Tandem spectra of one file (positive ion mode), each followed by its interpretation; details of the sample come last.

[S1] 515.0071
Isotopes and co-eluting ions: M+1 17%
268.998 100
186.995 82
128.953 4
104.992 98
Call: Unknown. RT = 470 s Collision energy 35.

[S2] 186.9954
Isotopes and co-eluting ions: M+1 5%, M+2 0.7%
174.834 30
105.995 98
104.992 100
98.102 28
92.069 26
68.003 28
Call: No annotation. RT = 459 s Collision energy 35.

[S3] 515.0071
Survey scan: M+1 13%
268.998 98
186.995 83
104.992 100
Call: No annotation. RT = 459 s Collision energy 35.

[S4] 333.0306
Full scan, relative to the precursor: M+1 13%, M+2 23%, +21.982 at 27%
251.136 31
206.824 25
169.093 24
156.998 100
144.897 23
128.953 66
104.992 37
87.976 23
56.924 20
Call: Not annotated. RT = 464 s Collision energy 35.

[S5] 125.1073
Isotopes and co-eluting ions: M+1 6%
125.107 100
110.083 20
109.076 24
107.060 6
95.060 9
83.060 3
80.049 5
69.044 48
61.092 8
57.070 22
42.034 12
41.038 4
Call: Ion formula C7H13N2+; adduct and structure open. Class: Azoles. Estimated probability 1.00. RT = 468 s Collision energy 35.
Assigned peaks: 41.038: C3H5+ (loss of C4H8N2) | 42.034: C2H4N+ (loss of C5H9N) | 57.070: C4H9+ (loss of C3H4N2) | 69.044: C3H5N2+ (loss of C4H8) | 80.049: C5H6N+ (loss of C2H7N) | 83.060: C4H7N2+ (loss of C3H6) | 95.060: C5H7N2+ (loss of C2H6) | 109.076: C6H9N2+ (loss of CH4) | 125.107: precursor

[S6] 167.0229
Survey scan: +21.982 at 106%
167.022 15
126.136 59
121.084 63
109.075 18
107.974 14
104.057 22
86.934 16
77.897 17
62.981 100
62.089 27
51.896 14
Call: Unknown. RT = 462 s Collision energy 35.

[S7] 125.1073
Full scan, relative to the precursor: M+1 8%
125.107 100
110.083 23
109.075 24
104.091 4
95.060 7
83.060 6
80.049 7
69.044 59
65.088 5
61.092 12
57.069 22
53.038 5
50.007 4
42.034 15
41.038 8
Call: Ion formula C7H13N2+; adduct and structure open. Class: Azoles. Estimated probability 1.00. RT = 464 s Collision energy 35.
Assigned peaks: 41.038: C3H5+ (loss of C4H8N2) | 42.034: C2H4N+ (loss of C5H9N) | 53.038: C4H5+ (loss of C3H8N2) | 57.069: C4H9+ (loss of C3H4N2) | 69.044: C3H5N2+ (loss of C4H8) | 80.049: C5H6N+ (loss of C2H7N) | 83.060: C4H7N2+ (loss of C3H6) | 95.060: C5H7N2+ (loss of C2H6) | 109.075: C6H9N2+ (loss of CH4) | 125.107: precursor

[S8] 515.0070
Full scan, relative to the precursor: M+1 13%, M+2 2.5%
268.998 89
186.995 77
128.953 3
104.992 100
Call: No confident match or formula. RT = 465 s Collision energy 35.

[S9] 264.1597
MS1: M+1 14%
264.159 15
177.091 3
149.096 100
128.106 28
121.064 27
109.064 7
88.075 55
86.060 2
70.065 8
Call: Ion formula C15H22NO3+; adduct and structure open. Class: Organooxygen compounds. Estimated probability 1.00. RT = 460 s Collision energy 35.
Assigned peaks: 70.065: C4H8N+ (loss of C11H14O3) | 88.075: C4H10NO+ (loss of C11H12O2) | 109.064: C7H9O+ (loss of C8H13NO2) | 121.064: C8H9O+ (loss of C7H13NO2) | 128.106: C7H14NO+ (loss of C8H8O2) | 149.096: C10H13O+ (loss of C5H9NO2) | 264.159: precursor

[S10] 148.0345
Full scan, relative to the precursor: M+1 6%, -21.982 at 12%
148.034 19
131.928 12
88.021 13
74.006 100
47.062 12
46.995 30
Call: Not annotated. RT = 463 s Collision energy 35.

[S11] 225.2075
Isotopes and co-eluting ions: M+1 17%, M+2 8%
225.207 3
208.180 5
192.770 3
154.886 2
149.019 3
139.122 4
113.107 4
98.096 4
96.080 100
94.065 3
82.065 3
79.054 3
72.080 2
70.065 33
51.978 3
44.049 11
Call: C12H25N4+; most likely C12H24N4 as [M+H]+. No structure assigned. Estimated probability 0.91. RT = 471 s Collision energy 35.
Possible structures for C12H24N4 [M+H]+ (probability): CC1CC2NC(C)NC3NC(C)CC(N1)C23 0.16 | 5,12-dimethyl-1,4,8,11-tetrazacyclotetradeca-4,11-diene, CC1=NCCNCCC(C)=NCCNCC1 0.08 | CC1CC2NC(C)CC3NC(C)CC(N1)N32 0.07 | something else 0.69
Assigned peaks: 44.049: C2H6N+ (loss of C10H19N3) | 70.065: C4H8N+ (loss of C8H17N3) | 96.080: C6H10N+ (loss of C6H15N3) | 113.107: C6H13N2+ (loss of C6H12N2) | 139.122: C8H15N2+ (loss of C4H10N2) | 208.180: C12H22N3+ (loss of NH3) | 225.207: precursor

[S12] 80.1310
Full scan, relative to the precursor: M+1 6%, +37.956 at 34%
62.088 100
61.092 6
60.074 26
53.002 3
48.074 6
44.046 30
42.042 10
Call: Unknown. RT = 463 s Collision energy 35.

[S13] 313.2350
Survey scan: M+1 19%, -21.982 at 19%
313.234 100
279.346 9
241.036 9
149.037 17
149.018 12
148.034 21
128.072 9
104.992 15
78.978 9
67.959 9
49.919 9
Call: Not annotated. RT = 463 s Collision energy 35.

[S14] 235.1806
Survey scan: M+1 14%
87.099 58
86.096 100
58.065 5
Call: C14H23N2O+; most likely C14H22N2O as [M+H]+. No structure assigned. Class: Benzene and substituted derivatives. Estimated probability 0.99. RT = 467 s Collision energy 35.
Assigned peaks: 58.065: C3H8N+ (loss of C11H15NO) | 86.096: C5H12N+ (loss of C9H11NO)

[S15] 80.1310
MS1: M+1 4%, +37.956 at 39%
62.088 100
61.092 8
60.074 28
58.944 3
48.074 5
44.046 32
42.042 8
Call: Unassigned. RT = 467 s Collision energy 35.

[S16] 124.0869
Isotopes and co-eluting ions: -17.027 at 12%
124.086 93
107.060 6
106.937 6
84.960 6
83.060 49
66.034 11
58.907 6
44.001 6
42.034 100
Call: Ion formula C6H10N3+; adduct and structure open. Possibly formed in the source. Estimated probability 0.98. RT = 469 s Collision energy 35.
Assigned peaks: 42.034: C2H4N+ (loss of C4H6N2) | 66.034: C4H4N+ (loss of C2H6N2) | 83.060: C4H7N2+ (loss of C2H3N) | 107.060: C6H7N2+ (loss of NH3) | 124.086: precursor

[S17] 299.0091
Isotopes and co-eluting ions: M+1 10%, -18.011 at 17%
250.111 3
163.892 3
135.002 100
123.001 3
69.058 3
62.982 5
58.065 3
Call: Unknown. RT = 468 s Collision energy 35.

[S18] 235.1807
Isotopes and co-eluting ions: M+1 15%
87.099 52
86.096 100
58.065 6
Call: C14H23N2O+; most likely C14H22N2O as [M+H]+. No structure assigned. Class: Benzene and substituted derivatives. Estimated probability 0.99. RT = 461 s Collision energy 35.
Assigned peaks: 58.065: C3H8N+ (loss of C11H15NO) | 86.096: C5H12N+ (loss of C9H11NO)

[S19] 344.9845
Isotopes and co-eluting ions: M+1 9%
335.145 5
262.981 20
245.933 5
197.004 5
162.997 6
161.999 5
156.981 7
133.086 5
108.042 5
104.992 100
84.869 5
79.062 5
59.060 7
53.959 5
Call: Unassigned. RT = 467 s Collision energy 35.

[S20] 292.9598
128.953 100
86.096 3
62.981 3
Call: Unknown. RT = 471 s Collision energy 35.

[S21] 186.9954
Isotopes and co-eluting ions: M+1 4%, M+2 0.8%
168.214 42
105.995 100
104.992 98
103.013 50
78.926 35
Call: Unknown. RT = 471 s Collision energy 35.

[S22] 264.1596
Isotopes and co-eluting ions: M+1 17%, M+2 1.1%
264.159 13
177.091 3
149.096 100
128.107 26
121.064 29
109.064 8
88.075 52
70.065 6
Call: Ion formula C15H22NO3+; adduct and structure open. Class: Organooxygen compounds. Estimated probability 1.00. RT = 467 s Collision energy 35.
Assigned peaks: 70.065: C4H8N+ (loss of C11H14O3) | 88.075: C4H10NO+ (loss of C11H12O2) | 109.064: C7H9O+ (loss of C8H13NO2) | 121.064: C8H9O+ (loss of C7H13NO2) | 128.107: C7H14NO+ (loss of C8H8O2) | 149.096: C10H13O+ (loss of C5H9NO2) | 264.159: precursor

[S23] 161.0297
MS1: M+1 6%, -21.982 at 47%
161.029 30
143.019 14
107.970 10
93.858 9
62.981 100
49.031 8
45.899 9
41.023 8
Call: Unassigned. RT = 463 s Collision energy 35.

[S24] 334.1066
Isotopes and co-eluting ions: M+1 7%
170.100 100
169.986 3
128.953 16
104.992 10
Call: No annotation. RT = 463 s Collision energy 35.

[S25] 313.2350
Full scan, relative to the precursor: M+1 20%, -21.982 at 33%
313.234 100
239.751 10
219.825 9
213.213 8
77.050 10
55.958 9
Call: Not annotated. RT = 469 s Collision energy 35.

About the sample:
Organism or sample type: Homo sapiens
Instrument: Thermo Orbitrap Fusion Lumos Tribrid
Study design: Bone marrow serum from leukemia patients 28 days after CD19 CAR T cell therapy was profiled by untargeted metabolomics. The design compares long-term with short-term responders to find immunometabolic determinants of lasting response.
This injection: clinical group: leukemia, short-term responder to CD19 CAR T therapy; time: day 28 after CAR T infusion; material: bone marrow serum; treatment: CD19 CAR T cell therapy; method: HILIC positive
Study: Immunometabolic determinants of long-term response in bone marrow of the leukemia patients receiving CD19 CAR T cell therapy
